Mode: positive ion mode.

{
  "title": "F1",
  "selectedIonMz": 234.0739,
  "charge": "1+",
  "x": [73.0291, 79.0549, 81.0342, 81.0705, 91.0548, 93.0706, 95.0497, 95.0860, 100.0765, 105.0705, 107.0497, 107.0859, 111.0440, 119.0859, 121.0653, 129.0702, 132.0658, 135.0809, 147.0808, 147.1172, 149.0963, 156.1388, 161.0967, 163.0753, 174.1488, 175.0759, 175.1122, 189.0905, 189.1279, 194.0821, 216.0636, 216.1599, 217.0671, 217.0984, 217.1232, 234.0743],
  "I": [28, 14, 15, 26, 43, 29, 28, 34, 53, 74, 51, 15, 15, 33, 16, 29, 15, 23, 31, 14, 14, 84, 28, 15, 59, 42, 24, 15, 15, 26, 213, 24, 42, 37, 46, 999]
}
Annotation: C10H13NNaO4+; most likely C10H13NO4 as [M+Na]+. No structure assigned. It comes off at 418 s.
Annotated peaks: 73.0291: C3H5O2+ loss of C7H8NNaO2; 79.0549: C6H7+ loss of C4H6NNaO4; 81.0342: C5H5O+ loss of C5H8NNaO3; 81.0705: C6H9+ loss of C4H4NNaO4; 91.0548: C7H7+ loss of C3H6NNaO4; 93.0706: C7H9+ loss of C3H4NNaO4; 95.0497: C6H7O+ loss of C4H6NNaO3; 95.0860: C7H11+ loss of C3H2NNaO4; 100.0765: C5H10NO+ loss of C5H3NaO3; 105.0705: C8H9+ loss of C2H4NNaO4; 107.0497: C7H7O+ loss of C3H6NNaO3; 107.0859: C8H11+ loss of C2H2NNaO4; 111.0440: C6H7O2+ loss of C4H6NNaO2; 119.0859: C9H11+ loss of CH2NNaO4; 121.0653: C8H9O+ loss of C2H4NNaO3; 132.0658: C5H10NO3+ loss of C5H3NaO; 135.0809: C9H11O+ loss of CH2NNaO3; 147.0808: C10H11O+ loss of H2NNaO3; 163.0753: C10H11O2+ loss of H2NNaO2; 194.0821: C10H12NO3+ loss of HNaO; 216.0636: C10H11NNaO3+ loss of H2O; 234.0743: precursor

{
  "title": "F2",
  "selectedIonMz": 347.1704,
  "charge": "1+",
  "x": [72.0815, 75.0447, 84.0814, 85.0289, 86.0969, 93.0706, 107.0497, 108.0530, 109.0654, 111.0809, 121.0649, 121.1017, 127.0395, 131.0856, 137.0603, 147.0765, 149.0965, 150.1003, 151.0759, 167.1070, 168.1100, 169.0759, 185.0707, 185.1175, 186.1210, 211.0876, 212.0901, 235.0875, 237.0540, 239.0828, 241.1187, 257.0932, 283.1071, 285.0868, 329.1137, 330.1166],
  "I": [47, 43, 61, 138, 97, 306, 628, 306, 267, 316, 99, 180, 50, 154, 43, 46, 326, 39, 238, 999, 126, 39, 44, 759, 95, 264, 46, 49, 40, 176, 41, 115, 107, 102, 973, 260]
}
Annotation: C16H27O8+; most likely C16H26O8 as [M+H]+. No structure assigned. It comes off at 417 s.
Annotated peaks: 75.0447: C3H7O2+; 85.0289: C4H5O2+; 93.0706: C7H9+; 107.0497: C7H7O+; 109.0654: C7H9O+; 111.0809: C7H11O+; 121.0649: C8H9O+; 121.1017: C9H13+; 127.0395: C6H7O3+; 131.0856: C10H11+; 137.0603: C8H9O2+; 149.0965: C10H13O+ loss of C6H14O7; 151.0759: C9H11O2+ loss of C7H16O6; 167.1070: C10H15O2+ loss of C6H12O6; 185.1175: C10H17O3+ loss of C6H10O5

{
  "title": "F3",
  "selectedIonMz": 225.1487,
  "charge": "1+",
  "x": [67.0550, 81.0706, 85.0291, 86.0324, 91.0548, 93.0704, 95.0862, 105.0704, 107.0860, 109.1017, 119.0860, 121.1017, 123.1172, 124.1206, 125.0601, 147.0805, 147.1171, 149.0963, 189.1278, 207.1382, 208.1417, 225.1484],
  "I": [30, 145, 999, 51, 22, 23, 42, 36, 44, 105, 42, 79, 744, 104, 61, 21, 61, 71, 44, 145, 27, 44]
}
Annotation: Ion formula C13H21O3+; adduct and structure open. It comes off at 421 s.
Annotated peaks: 81.0706: C6H9+ loss of C7H12O3; 85.0291: C4H5O2+ loss of C9H16O; 95.0862: C7H11+ loss of C6H10O3; 107.0860: C8H11+ loss of C5H10O3; 109.1017: C8H13+ loss of C5H8O3; 119.0860: C9H11+ loss of C4H10O3; 121.1017: C9H13+ loss of C4H8O3; 123.1172: C9H15+ loss of C4H6O3; 125.0601: C7H9O2+ loss of C6H12O; 147.1171: C11H15+ loss of C2H6O3; 149.0963: C10H13O+ loss of C3H8O2; 189.1278: C13H17O+ loss of 2 H2O; 207.1382: C13H19O2+ loss of H2O; 225.1484: precursor

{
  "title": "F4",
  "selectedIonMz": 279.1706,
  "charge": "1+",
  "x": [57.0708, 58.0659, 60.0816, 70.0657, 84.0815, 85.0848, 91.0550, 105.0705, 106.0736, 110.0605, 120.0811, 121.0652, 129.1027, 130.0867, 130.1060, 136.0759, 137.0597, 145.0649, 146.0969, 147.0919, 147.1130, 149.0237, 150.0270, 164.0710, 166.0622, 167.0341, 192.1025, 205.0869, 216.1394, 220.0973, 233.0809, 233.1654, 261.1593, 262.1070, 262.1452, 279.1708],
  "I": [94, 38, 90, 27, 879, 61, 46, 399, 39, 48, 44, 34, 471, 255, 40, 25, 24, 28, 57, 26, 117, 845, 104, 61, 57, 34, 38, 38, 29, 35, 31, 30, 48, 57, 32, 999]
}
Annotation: C15H23N2O3+; most likely C15H22N2O3 as [M+H]+. No structure assigned. Likely class: Carboxylic acids and derivatives. It comes off at 412 s.
Annotated peaks: 57.0708: C4H9+; 58.0659: C3H8N+; 60.0816: C3H10N+; 84.0815: C5H10N+ loss of C10H13NO3; 91.0550: C7H7+ loss of C8H16N2O3; 105.0705: C8H9+ loss of C7H14N2O3; 110.0605: C6H8NO+ loss of C9H15NO2; 120.0811: C8H10N+ loss of C7H13NO3; 129.1027: C6H13N2O+ loss of C9H10O2; 130.0867: C6H12NO2+ loss of C9H11NO; 146.0969: C10H12N+ loss of C5H11NO3; 147.1130: C6H15N2O2+ loss of C9H8O; 149.0237: C8H5O3+ loss of C7H18N2; 164.0710: C9H10NO2+ loss of C6H13NO; 192.1025: C11H14NO2+ loss of C4H9NO; 205.0869: C12H13O3+ loss of C3H10N2; 279.1708: precursor

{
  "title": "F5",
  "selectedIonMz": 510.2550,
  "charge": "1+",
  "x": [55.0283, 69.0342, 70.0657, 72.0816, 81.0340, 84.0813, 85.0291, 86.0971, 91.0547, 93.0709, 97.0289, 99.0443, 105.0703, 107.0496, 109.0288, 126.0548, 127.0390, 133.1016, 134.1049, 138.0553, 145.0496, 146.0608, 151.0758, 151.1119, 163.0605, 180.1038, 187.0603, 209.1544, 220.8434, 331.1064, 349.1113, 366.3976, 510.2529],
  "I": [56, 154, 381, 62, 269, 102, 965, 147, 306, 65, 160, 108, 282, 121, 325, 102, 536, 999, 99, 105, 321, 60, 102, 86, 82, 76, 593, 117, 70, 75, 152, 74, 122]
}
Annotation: Ion formula C22H40NO12+; adduct and structure open. It comes off at 413 s.
Annotated peaks: 69.0342: C4H5O+; 81.0340: C5H5O+; 85.0291: C4H5O2+; 91.0547: C7H7+; 93.0709: C7H9+; 97.0289: C5H5O2+; 99.0443: C5H7O2+; 105.0703: C8H9+; 107.0496: C7H7O+; 109.0288: C6H5O2+; 127.0390: C6H7O3+; 133.1016: C10H13+; 145.0496: C6H9O4+; 151.0758: C9H11O2+; 151.1119: C10H15O+; 163.0605: C6H11O5+; 187.0603: C8H11O5+; 209.1544: C13H21O2+; 510.2529: precursor

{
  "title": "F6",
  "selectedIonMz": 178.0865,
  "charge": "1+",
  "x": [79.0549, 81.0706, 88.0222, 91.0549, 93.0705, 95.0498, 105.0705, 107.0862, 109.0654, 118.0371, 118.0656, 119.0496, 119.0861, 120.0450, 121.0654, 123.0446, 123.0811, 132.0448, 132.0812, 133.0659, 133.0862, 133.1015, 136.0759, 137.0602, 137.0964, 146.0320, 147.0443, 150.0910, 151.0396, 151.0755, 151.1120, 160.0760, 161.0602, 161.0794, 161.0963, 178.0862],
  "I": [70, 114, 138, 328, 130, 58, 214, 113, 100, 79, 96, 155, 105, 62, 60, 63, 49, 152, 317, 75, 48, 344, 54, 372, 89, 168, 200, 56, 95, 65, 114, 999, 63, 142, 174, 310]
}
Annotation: Ion formula C10H12NO2+; adduct and structure open. It comes off at 418 s.
Annotated peaks: 79.0549: C6H7+ loss of C4H5NO2; 81.0706: C6H9+ loss of C4H3NO2; 91.0549: C7H7+ loss of C3H5NO2; 93.0705: C7H9+ loss of C3H3NO2; 95.0498: C6H7O+ loss of C4H5NO; 105.0705: C8H9+ loss of C2H3NO2; 107.0862: C8H11+ loss of C2HNO2; 109.0654: C7H9O+ loss of C3H3NO; 118.0656: C8H8N+ loss of C2H4O2; 119.0496: C8H7O+ loss of C2H5NO; 119.0861: C9H11+ loss of CHNO2; 120.0450: C7H6NO+ loss of C3H6O; 121.0654: C8H9O+ loss of C2H3NO; 123.0446: C7H7O2+ loss of C3H5N; 123.0811: C8H11O+ loss of C2HNO; 132.0448: C8H6NO+ loss of C2H6O; 132.0812: C9H10N+ loss of CH2O2; 133.0659: C9H9O+ loss of CH3NO; 136.0759: C8H10NO+ loss of C2H2O; 137.0602: C8H9O2+ loss of C2H3N; 147.0443: C9H7O2+ loss of CH5N; 150.0910: C9H12NO+ loss of CO; 151.0755: C9H11O2+ loss of HCN; 160.0760: C10H10NO+ loss of H2O; 161.0602: C10H9O2+ loss of NH3; 178.0862: precursor

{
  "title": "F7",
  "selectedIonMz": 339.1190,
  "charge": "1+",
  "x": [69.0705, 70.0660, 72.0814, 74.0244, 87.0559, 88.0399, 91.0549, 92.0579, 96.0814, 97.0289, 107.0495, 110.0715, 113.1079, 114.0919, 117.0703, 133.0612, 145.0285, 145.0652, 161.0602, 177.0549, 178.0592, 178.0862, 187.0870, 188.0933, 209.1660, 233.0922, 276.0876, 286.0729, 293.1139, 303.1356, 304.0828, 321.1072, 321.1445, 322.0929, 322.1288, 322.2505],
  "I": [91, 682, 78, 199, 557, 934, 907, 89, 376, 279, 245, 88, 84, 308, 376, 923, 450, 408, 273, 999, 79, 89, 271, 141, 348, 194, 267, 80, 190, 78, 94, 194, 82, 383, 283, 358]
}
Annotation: C15H19N2O7+; most likely C15H18N2O7 as [M+H]+. No structure assigned. It comes off at 418 s.
Annotated peaks: 69.0705: C5H9+; 70.0660: C4H8N+; 72.0814: C4H10N+; 74.0244: C2H4NO2+; 87.0559: C3H7N2O+; 88.0399: C3H6NO2+; 91.0549: C7H7+; 96.0814: C6H10N+; 97.0289: C5H5O2+; 107.0495: C7H7O+; 113.1079: C6H13N2+; 114.0919: C6H12NO+; 117.0703: C9H9+; 133.0612: C4H9N2O3+; 145.0285: C9H5O2+ loss of C6H14N2O5; 145.0652: C10H9O+ loss of C5H10N2O6; 161.0602: C10H9O2+ loss of C5H10N2O5; 177.0549: C10H9O3+ loss of C5H10N2O4; 178.0862: C10H12NO2+ loss of C5H7NO5; 187.0870: C11H11N2O+ loss of C4H8O6; 188.0933: C8H14NO4+ loss of C7H5NO3; 233.0922: C12H13N2O3+ loss of C3H6O4; 276.0876: C14H14NO5+ loss of CH5NO2; 286.0729: C15H12NO5+ loss of 2 H2O + NH3; 293.1139: C14H17N2O5+ loss of CH2O2; 304.0828: C15H14NO6+ loss of H2O + NH3; 322.0929: C15H16NO7+ loss of NH3

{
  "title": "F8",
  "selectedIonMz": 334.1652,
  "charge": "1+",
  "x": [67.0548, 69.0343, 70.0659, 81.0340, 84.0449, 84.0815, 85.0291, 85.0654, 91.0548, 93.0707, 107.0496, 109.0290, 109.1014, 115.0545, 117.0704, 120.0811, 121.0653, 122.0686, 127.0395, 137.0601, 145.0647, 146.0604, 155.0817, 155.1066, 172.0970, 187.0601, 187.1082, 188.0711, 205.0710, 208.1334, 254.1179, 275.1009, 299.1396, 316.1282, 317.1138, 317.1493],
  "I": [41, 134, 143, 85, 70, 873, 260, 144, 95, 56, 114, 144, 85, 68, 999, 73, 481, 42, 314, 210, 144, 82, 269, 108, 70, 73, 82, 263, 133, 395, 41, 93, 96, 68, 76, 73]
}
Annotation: Ion formula C18H24NO5+; adduct and structure open. It comes off at 415 s.
Annotated peaks: 67.0548: C5H7+; 69.0343: C4H5O+; 70.0659: C4H8N+; 81.0340: C5H5O+; 84.0449: C4H6NO+; 84.0815: C5H10N+; 85.0291: C4H5O2+; 85.0654: C5H9O+; 91.0548: C7H7+; 93.0707: C7H9+; 107.0496: C7H7O+; 109.0290: C6H5O2+; 109.1014: C8H13+; 115.0545: C9H7+; 117.0704: C9H9+; 120.0811: C8H10N+; 121.0653: C8H9O+; 127.0395: C6H7O3+; 137.0601: C8H9O2+ loss of C10H15NO3; 145.0647: C10H9O+ loss of C8H15NO4; 146.0604: C9H8NO+ loss of C9H16O4; 155.1066: C9H15O2+ loss of C9H9NO3; 172.0970: C8H14NO3+ loss of C10H10O2; 187.0601: C8H11O5+ loss of C10H13N; 188.0711: C11H10NO2+ loss of C7H14O3; 208.1334: C12H18NO2+ loss of C6H6O3; 254.1179: C16H16NO2+ loss of C2H8O3

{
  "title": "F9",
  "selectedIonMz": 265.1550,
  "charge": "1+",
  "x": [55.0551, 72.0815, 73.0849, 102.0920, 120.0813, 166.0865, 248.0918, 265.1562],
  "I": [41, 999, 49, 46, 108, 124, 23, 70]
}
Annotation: [M+H]+ of Valylphenylalanine (C14H20N2O3); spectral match. CC(C)C(N)C(=O)NC(Cc1ccccc1)C(=O)O. (Organic acids and derivatives > Carboxylic acids and derivatives). It comes off at 410 s.
Annotated peaks: 55.0551: C4H7+; 72.0815: C4H10N+ valine immonium; 120.0813: C8H10N+ phenylalanine immonium; 166.0865: C9H12NO2+ (piece *NC(Cc1ccccc1)C(=O)O); 265.1562: precursor

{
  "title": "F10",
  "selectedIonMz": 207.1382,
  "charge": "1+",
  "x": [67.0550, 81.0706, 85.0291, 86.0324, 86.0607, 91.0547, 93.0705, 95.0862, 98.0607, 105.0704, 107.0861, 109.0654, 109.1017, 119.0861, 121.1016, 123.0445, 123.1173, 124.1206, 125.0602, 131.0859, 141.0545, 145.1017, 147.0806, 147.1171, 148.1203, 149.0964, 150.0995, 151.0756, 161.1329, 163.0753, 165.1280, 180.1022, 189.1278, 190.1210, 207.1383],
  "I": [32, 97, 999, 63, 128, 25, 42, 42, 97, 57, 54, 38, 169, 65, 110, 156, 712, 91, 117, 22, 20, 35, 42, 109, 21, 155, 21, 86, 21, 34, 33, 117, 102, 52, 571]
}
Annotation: Ion formula C13H19O2+; adduct and structure open. It comes off at 421 s.
Annotated peaks: 81.0706: C6H9+ loss of C7H10O2; 85.0291: C4H5O2+ loss of C9H14; 93.0705: C7H9+ loss of C6H10O2; 95.0862: C7H11+ loss of C6H8O2; 105.0704: C8H9+ loss of C5H10O2; 107.0861: C8H11+ loss of C5H8O2; 109.1017: C8H13+ loss of C5H6O2; 119.0861: C9H11+ loss of C4H8O2; 121.1016: C9H13+ loss of C4H6O2; 123.0445: C7H7O2+ loss of C6H12; 123.1173: C9H15+ loss of C4H4O2; 125.0602: C7H9O2+ loss of C6H10; 147.0806: C10H11O+ loss of C3H8O; 147.1171: C11H15+ loss of C2H4O2; 149.0964: C10H13O+ loss of C3H6O; 151.0756: C9H11O2+ loss of C4H8; 189.1278: C13H17O+ loss of H2O; 207.1383: precursor

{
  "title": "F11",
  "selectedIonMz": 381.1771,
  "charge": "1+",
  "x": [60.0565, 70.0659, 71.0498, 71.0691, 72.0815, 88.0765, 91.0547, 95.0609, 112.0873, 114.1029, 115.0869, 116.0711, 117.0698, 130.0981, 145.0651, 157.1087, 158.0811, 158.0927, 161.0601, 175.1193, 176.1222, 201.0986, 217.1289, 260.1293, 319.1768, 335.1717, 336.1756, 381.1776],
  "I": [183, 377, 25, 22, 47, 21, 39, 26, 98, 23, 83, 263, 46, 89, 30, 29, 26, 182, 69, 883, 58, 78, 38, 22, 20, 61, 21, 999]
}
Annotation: C17H25N4O6+; most likely C17H24N4O6 as [M+H]+. No structure assigned. Likely class: Carboxylic acids and derivatives. It comes off at 411 s.
Structure candidates for C17H24N4O6 [M+H]+, most likely first: N=C(N)NCCCC(NC(=O)CC(O)(Cc1ccccc1)C(=O)O)C(=O)O (in silico) 0.14; something else 0.86
Annotated peaks: 70.0659: C4H8N+; 72.0815: C4H10N+; 91.0547: C7H7+; 112.0873: C5H10N3+; 115.0869: C5H11N2O+; 116.0711: C5H10NO2+; 117.0698: C9H9+; 130.0981: C5H12N3O+; 158.0927: C6H12N3O2+; 161.0601: C10H9O2+; 175.1193: C6H15N4O2+; 201.0986: C7H13N4O3+ loss of C10H12O3; 381.1776: precursor

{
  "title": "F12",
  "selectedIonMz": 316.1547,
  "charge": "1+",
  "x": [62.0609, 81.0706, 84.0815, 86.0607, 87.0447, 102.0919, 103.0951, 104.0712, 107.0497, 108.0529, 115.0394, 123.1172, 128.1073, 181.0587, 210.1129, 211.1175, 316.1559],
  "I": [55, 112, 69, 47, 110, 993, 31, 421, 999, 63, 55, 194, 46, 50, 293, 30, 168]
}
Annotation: Ion formula C18H22NO4+; adduct and structure open. It comes off at 414 s.
Annotated peaks: 62.0609: C2H8NO+; 81.0706: C6H9+; 84.0815: C5H10N+; 86.0607: C4H8NO+; 87.0447: C4H7O2+; 102.0919: C5H12NO+; 104.0712: C4H10NO2+; 107.0497: C7H7O+; 115.0394: C5H7O3+; 123.1172: C9H15+ loss of C9H7NO4; 128.1073: C7H14NO+ loss of C11H8O3; 210.1129: C11H16NO3+ loss of C7H6O; 316.1559: precursor

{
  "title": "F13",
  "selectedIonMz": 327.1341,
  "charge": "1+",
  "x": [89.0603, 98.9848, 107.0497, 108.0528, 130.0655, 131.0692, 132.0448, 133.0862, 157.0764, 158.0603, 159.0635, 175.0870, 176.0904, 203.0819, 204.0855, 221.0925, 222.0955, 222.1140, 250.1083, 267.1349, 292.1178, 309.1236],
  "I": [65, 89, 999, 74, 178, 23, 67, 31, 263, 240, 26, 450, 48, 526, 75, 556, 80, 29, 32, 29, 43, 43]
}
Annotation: C18H19N2O4+; most likely C18H18N2O4 as [M+H]+. No structure assigned. It comes off at 414 s.
Annotated peaks: 107.0497: C7H7O+; 130.0655: C9H8N+ loss of C9H11NO4; 132.0448: C8H6NO+ loss of C10H13NO3; 157.0764: C10H9N2+ loss of C8H10O4; 158.0603: C10H8NO+ loss of C8H11NO3; 175.0870: C10H11N2O+ loss of C8H8O3; 203.0819: C11H11N2O2+ loss of C7H8O2; 221.0925: C11H13N2O3+ loss of C7H6O

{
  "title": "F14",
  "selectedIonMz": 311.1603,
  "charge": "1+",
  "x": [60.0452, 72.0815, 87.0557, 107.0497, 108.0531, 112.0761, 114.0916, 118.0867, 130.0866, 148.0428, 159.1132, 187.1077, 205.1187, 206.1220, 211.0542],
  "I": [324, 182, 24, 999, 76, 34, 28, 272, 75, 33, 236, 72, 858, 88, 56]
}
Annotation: C15H23N2O5+; most likely C15H22N2O5 as [M+H]+. No structure assigned. Likely class: Carboxylic acids and derivatives. It comes off at 411 s.
Annotated peaks: 60.0452: C2H6NO+; 72.0815: C4H10N+; 107.0497: C7H7O+; 118.0867: C5H12NO2+ loss of C10H11NO3; 130.0866: C6H12NO2+ loss of C9H11NO3; 159.1132: C7H15N2O2+ loss of C8H8O3; 187.1077: C8H15N2O3+ loss of C7H8O2; 205.1187: C8H17N2O4+ loss of C7H6O

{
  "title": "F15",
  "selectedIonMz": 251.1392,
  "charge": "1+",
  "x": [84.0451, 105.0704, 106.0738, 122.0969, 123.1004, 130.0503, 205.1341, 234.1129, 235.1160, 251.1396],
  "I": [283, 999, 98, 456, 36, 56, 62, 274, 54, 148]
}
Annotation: C13H19N2O3+; most likely C13H18N2O3 as [M+H]+. No structure assigned. Likely class: Carboxylic acids and derivatives. It comes off at 414 s.
Structure candidates for C13H18N2O3 [M+H]+, most likely first: 2-amino-5-oxo-5-(2-phenylethylamino)pentanoic acid, NC(CCC(=O)NCCc1ccccc1)C(=O)O (in silico) 0.23; something else 0.77
Annotated peaks: 84.0451: C4H6NO+ loss of C9H13NO2; 105.0704: C8H9+ loss of C5H10N2O3; 122.0969: C8H12N+ loss of C5H7NO3; 130.0503: C5H8NO3+ loss of C8H11N; 205.1341: C12H17N2O+ loss of CH2O2; 234.1129: C13H16NO3+ loss of NH3; 251.1396: precursor

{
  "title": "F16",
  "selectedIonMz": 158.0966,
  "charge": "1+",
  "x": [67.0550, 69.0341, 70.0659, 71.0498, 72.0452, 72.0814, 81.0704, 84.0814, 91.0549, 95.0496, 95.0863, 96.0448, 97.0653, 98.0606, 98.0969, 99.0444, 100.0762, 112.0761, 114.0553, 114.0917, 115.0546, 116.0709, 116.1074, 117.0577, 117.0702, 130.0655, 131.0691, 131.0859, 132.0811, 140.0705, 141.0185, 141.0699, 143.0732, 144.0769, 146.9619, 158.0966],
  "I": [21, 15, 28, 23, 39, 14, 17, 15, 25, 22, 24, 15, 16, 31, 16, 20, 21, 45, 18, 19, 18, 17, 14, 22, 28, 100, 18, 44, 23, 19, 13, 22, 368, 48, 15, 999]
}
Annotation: Ion formula C11H12N+; adduct and structure open. May be an in-source fragment. It comes off at 414 s.
Annotated peaks: 67.0550: C5H7+ loss of C6H5N; 70.0659: C4H8N+ loss of C7H4; 81.0704: C6H9+ loss of C5H3N; 91.0549: C7H7+ loss of C4H5N; 115.0546: C9H7+ loss of C2H5N; 117.0702: C9H9+ loss of C2H3N; 130.0655: C9H8N+ loss of C2H4; 131.0859: C10H11+ loss of HCN; 132.0811: C9H10N+ loss of C2H2; 141.0699: C11H9+ loss of NH3; 143.0732: C10H9N+•; 158.0966: precursor

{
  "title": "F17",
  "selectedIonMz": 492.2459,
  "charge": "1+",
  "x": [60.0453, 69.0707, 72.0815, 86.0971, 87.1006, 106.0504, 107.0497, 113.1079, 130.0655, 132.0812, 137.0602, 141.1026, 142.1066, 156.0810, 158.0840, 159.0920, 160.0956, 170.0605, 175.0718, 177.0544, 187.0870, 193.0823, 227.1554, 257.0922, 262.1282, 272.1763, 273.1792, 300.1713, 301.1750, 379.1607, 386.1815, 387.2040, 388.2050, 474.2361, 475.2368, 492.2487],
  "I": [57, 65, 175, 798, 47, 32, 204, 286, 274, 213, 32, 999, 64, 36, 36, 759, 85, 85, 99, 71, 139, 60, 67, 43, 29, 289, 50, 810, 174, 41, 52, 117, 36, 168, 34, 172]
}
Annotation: C23H34N5O7+; most likely C23H33N5O7 as [M+H]+. No structure assigned. Likely class: Polypeptides. It comes off at 416 s.
Structure candidates for C23H33N5O7 [M+H]+, most likely first: CCC(C)C(N)C(=O)NC(Cc1c[nH]c2ccccc12)C(=O)NC(CO)C(=O)NC(CO)C(=O)O (in silico) 0.17; something else 0.83
Annotated peaks: 60.0453: C2H6NO+; 69.0707: C5H9+; 72.0815: C4H10N+; 86.0971: C5H12N+; 107.0497: C7H7O+; 113.1079: C6H13N2+; 130.0655: C9H8N+; 132.0812: C9H10N+; 141.1026: C7H13N2O+; 159.0920: C10H11N2+; 170.0605: C11H8NO+; 175.0718: C6H11N2O4+; 187.0870: C11H11N2O+; 193.0823: C6H13N2O5+; 227.1554: C15H19N2+; 272.1763: C16H22N3O+; 300.1713: C17H22N3O2+ loss of C6H12N2O5; 387.2040: C20H27N4O4+ loss of C3H7NO3; 474.2361: C23H32N5O6+ loss of H2O; 492.2487: precursor

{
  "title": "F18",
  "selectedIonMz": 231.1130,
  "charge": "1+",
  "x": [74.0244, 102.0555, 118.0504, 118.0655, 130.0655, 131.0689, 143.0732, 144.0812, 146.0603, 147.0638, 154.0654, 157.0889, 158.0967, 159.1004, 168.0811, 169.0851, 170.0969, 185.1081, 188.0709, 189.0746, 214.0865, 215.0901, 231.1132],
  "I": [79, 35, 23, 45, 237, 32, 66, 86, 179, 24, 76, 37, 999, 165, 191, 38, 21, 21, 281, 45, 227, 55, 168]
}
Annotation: C13H14N2O2, seen as [M+H]+. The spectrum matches Tetrahydroharman-3-carboxylic acid, c12c([nH]c3ccccc13)C(C)NC(C(=O)O)C2 (MSI level 2). Compound class: Alkaloids and derivatives > Harmala alkaloids. It comes off at 411 s.
Annotated peaks: 74.0244: C2H4NO2+ loss of C11H11N; 102.0555: C4H8NO2+ loss of C9H7N; 118.0655: C8H8N+ loss of C5H7NO2; 130.0655: C9H8N+ indolylmethyl (quinolinium); 144.0812: C10H10N+ loss of C3H5NO2; 146.0603: C9H8NO+ loss of C4H7NO; 154.0654: C11H8N+ loss of C2H7NO2; 158.0967: C11H12N+ loss of C2H3NO2; 168.0811: C12H10N+ loss of CH5NO2; 170.0969: C12H12N+ loss of CH3NO2; 185.1081: C12H13N2+ loss of CH2O2; 188.0709: C11H10NO2+ loss of C2H5N; 214.0865: C13H12NO2+ loss of NH3; 231.1132: precursor

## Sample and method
Source: Cyrtopodium glutiniferum
MS platform: Q Exactive Plus
Preparation in this study: Orchid extracts analysed on a Q Exactive Plus mass spectrometer.
Project: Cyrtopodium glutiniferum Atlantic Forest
